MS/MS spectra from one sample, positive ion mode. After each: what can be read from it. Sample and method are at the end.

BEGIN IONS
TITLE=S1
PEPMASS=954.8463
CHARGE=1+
203.1788 2 C15H23+
287.2384 3 C20H31O+
341.3048 2 C21H41O3+
579.5359 2 C37H71O4+
605.5453 5
625.5150 2
627.5312 7
631.5659 2 C41H75O4+
633.5801 24 C41H77O4+
653.5469 13 C43H73O4+
655.5637 7 C43H75O4+
681.5823 3 C45H77O4+
937.8166 11
954.8440 100 C61H112NO6+ precursor
END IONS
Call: The ion is C61H112NO6+. Class: Glycerolipids. Confidence 1.00. RT = 10.9 min

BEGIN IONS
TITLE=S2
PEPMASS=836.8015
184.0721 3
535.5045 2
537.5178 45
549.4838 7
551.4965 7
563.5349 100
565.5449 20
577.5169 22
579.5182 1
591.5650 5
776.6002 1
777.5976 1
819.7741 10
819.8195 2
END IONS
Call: Unknown. RT = 11.1 min

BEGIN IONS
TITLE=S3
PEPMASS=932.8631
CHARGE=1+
547.4728 2 C35H63O4+
549.4919 1 C35H65O4+
575.4996 14
577.5152 7
603.5350 10 C39H71O4+
605.5477 6 C39H73O4+
607.5633 1 C39H75O4+
631.5636 12 C41H75O4+
633.5817 25 C41H77O4+
635.5952 13 C41H79O4+
659.5950 22 C43H79O4+
661.6030 5 C42H79NO4+•
915.8232 1
932.8596 100 C59H114NO6+ precursor
END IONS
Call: The ion is C59H114NO6+. Class: Glycerolipids. Confidence 1.00. RT = 11.2 min

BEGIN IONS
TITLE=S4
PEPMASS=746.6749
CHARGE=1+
135.1192 1
147.1195 1
161.1297 3
184.0732 10
189.1688 4
195.0378 3
217.2064 2
243.2158 7
259.2488 2
273.2502 5
369.3543 100 C27H45+
729.5014 1
729.7587 2
746.6830 56 C51H88NO2+ precursor
END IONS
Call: [M+NH4]+ of CE 24:4, C51H84O2 (rule-based lipid annotation). RT = 11.2 min

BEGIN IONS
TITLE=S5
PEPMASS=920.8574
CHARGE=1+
521.4613 2
535.4689 3
549.4896 4 C35H65O4+
551.5012 4 C35H67O4+
577.5126 5
619.5665 3 C40H75O4+
621.5808 9 C40H77O4+
635.6036 3
647.5939 17 C42H79O4+
649.6127 12 C42H81O4+
661.6046 3 C42H79NO4+•
675.6299 2 C44H83O4+
677.6299 2
920.8563 100 C58H114NO6+ precursor
END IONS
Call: Precursor ion composition C58H114NO6+; no structure assigned. RT = 11.3 min

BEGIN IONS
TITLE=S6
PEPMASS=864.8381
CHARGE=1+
549.4865 1
563.5390 14 C37H71O3+
565.5516 66
577.5184 19
579.5323 3
591.5699 100 C39H75O3+
593.5808 10
605.5535 3
619.6060 4 C41H79O3+
782.5527 1
847.8049 12
END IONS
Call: Tentative composition C55H110NO5+. RT = 11.3 min

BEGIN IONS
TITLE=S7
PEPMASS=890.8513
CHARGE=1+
59.0637 7
575.5066 12
577.5128 4
589.5555 13 C39H73O3+
591.5615 100
593.5825 57
603.5295 25
605.5570 8
617.5852 80 C41H77O3+
619.6030 36 C41H79O3+
645.6215 14 C43H81O3+
647.6350 5 C43H83O3+
873.7970 7
873.8296 10 C57H109O5+ loss of NH3
END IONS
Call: The ion is C57H112NO5+. Class: Glycerolipids. Confidence 0.99. RT = 11.3 min

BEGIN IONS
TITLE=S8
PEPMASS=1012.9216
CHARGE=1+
601.5186 9 C39H69O4+
603.5325 3 C39H71O4+
629.5524 1 C41H73O4+
687.6172 2 C44H81NO4+•
689.6499 2 C45H85O4+
711.6450 1
713.6448 15 C47H85O4+
715.6573 12 C47H87O4+
739.6663 1
819.0385 1
927.8339 1 C60H111O6+ loss of C5H11N
994.9810 1
995.8955 3 C65H119O6+ loss of NH3
1012.9140 100
END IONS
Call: triacylglycerol; TG 62:4; C65H118O6; [M+NH4]+. RT = 11.4 min

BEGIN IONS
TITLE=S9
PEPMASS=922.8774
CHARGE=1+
509.4523 1
523.4704 5 C33H63O4+
537.4867 8 C34H65O4+
551.5022 10 C35H67O4+
565.5179 2 C36H69O4+
577.5111 1
579.5315 2 C37H71O4+
593.5508 1
621.5800 3 C40H77O4+
635.5957 4 C41H79O4+
649.6086 35
663.6269 12 C43H83O4+
677.6432 8 C44H85O4+
922.8739 100 C58H116NO6+ precursor
END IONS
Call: Level 3: TG 55:0 | C58H112O6 | [M+NH4]+. RT = 11.5 min

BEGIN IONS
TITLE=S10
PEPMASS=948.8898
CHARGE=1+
369.3452 2
549.4842 4
551.5029 3 C35H67O4+
563.4993 4
577.5070 3 C36H67NO4+•
577.5295 2
649.6064 11
651.6125 2
675.6277 18 C44H83O4+
677.6422 14 C44H85O4+
689.6529 3
703.6437 3 C45H85NO4+•
931.8797 2
948.8899 100 C60H118NO6+ precursor
END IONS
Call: Level 3: TG 57:1 | C60H114O6 | [M+NH4]+. RT = 11.6 min

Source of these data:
Organism: Homo sapiens
Study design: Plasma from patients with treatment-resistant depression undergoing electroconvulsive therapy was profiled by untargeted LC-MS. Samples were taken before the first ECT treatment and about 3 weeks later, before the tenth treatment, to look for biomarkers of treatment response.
Clinical group: treatment-resistant depression
Treatment: electroconvulsive therapy
Time: baseline before first ECT
Material: blood plasma
Method: QTOF positive mode
Title: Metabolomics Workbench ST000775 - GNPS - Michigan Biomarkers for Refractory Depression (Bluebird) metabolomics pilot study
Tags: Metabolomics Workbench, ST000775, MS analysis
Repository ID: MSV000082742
